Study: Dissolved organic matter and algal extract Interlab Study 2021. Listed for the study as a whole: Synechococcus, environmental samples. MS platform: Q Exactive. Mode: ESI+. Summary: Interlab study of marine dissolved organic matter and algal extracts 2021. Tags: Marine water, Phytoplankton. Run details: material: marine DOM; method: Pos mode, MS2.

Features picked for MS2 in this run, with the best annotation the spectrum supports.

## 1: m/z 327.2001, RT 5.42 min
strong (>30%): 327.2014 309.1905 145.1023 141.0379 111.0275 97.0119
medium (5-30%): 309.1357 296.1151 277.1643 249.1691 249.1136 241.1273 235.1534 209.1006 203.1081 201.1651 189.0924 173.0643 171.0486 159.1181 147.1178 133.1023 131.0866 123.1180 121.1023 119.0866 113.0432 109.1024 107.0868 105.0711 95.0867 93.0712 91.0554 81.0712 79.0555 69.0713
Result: Ion formula C18H31O3S+; adduct and structure open. Confidence 0.95.
Peak formulas, by exact mass: 69.0713 C5H9+; 79.0555 C6H7+; 81.0712 C6H9+; 91.0554 C7H7+; 93.0712 C7H9+; 95.0867 C7H11+; 97.0119 C5H5S+; 105.0711 C8H9+; 107.0868 C8H11+; 109.1024 C8H13+; 111.0275 C6H7S+; 113.0432 C6H9S+; 119.0866 C9H11+; 123.1180 C9H15+; 131.0866 C10H11+; 141.0379 C7H9OS+; 147.1178 C11H15+; 159.1181 C12H15+; 171.0486 C8H11O2S+; 173.0643 C8H13O2S+; 201.1651 C15H21+; 209.1006 C12H17OS+; 235.1534 C15H23S+ loss of C3H8O3; 241.1273 C13H21O2S+ loss of C5H10O; 249.1691 C16H25S+ loss of C2H6O3; 277.1643 C17H25OS+ loss of CH6O2; 309.1905 C18H29O2S+ loss of H2O; 327.2014 precursor

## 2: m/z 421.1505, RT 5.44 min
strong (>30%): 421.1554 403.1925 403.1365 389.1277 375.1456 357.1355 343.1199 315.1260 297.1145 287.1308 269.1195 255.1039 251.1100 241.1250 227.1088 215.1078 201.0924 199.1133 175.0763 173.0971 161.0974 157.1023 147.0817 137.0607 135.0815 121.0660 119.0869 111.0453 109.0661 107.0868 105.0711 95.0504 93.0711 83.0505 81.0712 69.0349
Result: Ion formula C21H25O9+; adduct and structure open. Confidence 0.99.
Peak formulas, by exact mass: 69.0349 C4H5O+; 81.0712 C6H9+; 83.0505 C5H7O+; 93.0711 C7H9+; 95.0504 C6H7O+; 105.0711 C8H9+; 107.0868 C8H11+; 109.0661 C7H9O+; 111.0453 C6H7O2+; 119.0869 C9H11+; 121.0660 C8H9O+; 137.0607 C8H9O2+; 147.0817 C10H11O+; 157.1023 C12H13+; 161.0974 C11H13O+; 173.0971 C12H13O+; 175.0763 C11H11O2+; 199.1133 C14H15O+; 201.0924 C13H13O2+; 215.1078 C14H15O2+; 227.1088 C15H15O2+; 241.1250 C16H17O2+; 251.1100 C17H15O2+; 255.1039 C16H15O3+; 269.1195 C17H17O3+; 287.1308 C17H19O4+; 297.1145 C18H17O4+; 315.1260 C18H19O5+; 343.1199 C19H19O6+ loss of C2H6O3; 357.1355 C20H21O6+ loss of CH2O2 + H2O; 375.1456 C20H23O7+ loss of CH2O2; 389.1277 C20H21O8+ loss of CH4O; 421.1554 precursor

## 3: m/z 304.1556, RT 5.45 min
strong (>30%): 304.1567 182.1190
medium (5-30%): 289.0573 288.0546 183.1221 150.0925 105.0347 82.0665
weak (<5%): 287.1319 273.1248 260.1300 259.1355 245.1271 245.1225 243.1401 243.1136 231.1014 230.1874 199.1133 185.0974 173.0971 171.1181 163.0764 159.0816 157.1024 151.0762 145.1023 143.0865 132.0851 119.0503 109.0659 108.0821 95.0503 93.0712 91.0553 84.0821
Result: C17H22NO4+; most likely C17H21NO4 as [M+H]+. No structure assigned. Confidence 0.98.
Peak formulas, by exact mass: 82.0665 C5H8N+; 105.0347 C7H5O+; 150.0925 C9H12NO+; 182.1190 C10H16NO2+; 259.1355 C16H19O3+ loss of CH3NO; 304.1567 precursor

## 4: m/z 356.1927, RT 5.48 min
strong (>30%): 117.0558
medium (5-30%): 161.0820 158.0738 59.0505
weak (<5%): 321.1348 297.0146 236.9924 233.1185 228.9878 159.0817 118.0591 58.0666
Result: C14H30NO9+; most likely C14H26O9 as [M+NH4]+. No structure assigned. Confidence 0.96.
Possible structures for C14H26O9 [M+NH4]+ (probability): COC(=O)COCCOCCOCCOCCOCC(=O)OC, p=10%; other, p=90%
Peak formulas, by exact mass: 59.0505 C3H7O+; 117.0558 C5H9O3+; 158.0738 C11H10O+•; 159.0817 C11H11O+; 161.0820 C7H13O4+

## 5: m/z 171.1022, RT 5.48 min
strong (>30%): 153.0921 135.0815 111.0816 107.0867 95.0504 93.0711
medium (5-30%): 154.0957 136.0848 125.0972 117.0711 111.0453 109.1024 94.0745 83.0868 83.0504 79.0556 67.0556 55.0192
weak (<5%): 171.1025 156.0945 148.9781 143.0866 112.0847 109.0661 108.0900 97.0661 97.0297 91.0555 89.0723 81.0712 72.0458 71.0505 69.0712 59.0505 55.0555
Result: C9H15O3+; most likely C9H14O3 as [M+H]+. No structure assigned. Confidence 0.97.
Possible structures for C9H14O3 [M+H]+ (probability): 5-(4-oxopentyl)oxolan-2-one, CC(=O)CCCC1CCC(=O)O1, p=29%; 6-(3-oxobutyl)oxan-2-one, CC(=O)CCC1CCCC(=O)O1, p=8%; other, p=63%
Peak formulas, by exact mass: 55.0192 C3H3O+; 55.0555 C4H7+; 67.0556 C5H7+; 71.0505 C4H7O+; 79.0556 C6H7+ loss of C3H8O3; 81.0712 C6H9+ loss of C3H6O3; 83.0504 C5H7O+ loss of C4H8O2; 83.0868 C6H11+ loss of C3H4O3; 91.0555 C7H7+ loss of C2H8O3; 93.0711 C7H9+ loss of C2H6O3; 95.0504 C6H7O+ loss of C3H8O2; 97.0297 C5H5O2+ loss of C4H10O; 107.0867 C8H11+ loss of CH2O2 + H2O; 109.1024 C8H13+ loss of CH2O3; 111.0453 C6H7O2+ loss of C3H8O; 111.0816 C7H11O+ loss of C2H4O2; 117.0711 C9H9+ loss of 3 H2O; 125.0972 C8H13O+ loss of CH2O2; 153.0921 C9H13O2+ loss of H2O; 171.1025 precursor
